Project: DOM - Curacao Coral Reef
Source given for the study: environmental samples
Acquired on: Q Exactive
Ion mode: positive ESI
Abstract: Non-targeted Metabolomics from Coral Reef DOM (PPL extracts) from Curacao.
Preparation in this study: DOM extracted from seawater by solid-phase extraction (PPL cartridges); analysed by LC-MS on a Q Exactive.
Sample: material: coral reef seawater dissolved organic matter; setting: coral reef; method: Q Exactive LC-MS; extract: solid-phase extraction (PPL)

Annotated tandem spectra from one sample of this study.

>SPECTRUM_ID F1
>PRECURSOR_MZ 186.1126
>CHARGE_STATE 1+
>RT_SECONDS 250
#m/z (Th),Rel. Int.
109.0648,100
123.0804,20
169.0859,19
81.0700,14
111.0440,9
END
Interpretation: Ion formula C9H16NO3+; adduct and structure open.

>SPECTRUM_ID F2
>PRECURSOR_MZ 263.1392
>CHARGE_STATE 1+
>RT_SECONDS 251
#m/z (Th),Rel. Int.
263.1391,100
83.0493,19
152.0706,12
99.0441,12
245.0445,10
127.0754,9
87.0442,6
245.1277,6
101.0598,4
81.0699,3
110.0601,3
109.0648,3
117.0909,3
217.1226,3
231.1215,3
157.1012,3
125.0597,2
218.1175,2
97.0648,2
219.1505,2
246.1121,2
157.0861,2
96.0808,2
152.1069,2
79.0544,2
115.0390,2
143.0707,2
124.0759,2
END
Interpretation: Ion formula probably C14H19N2O3+.

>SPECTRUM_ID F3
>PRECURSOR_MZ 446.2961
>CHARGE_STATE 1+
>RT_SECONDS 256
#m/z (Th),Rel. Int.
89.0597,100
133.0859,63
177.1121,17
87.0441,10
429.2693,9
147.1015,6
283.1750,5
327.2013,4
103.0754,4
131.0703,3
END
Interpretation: C19H44NO10+; most likely C19H40O10 as [M+NH4]+. No structure assigned.
Structure candidates for C19H40O10 [M+NH4]+, most likely first: CC(O)COCCOCCOCCOCCOCCOCCOCCOCCO (0.27); CC(CO)OCCOCCOCCOCCOCCOCCOCCOCCO (in silico) (0.09); nonaethylene glycol monomethyl ether, COCCOCCOCCOCCOCCOCCOCCOCCOCCO (0.07); OCCCOCCOCCOCCOCCOCCOCCOCCOCCO (in silico) (0.04); other (0.53)
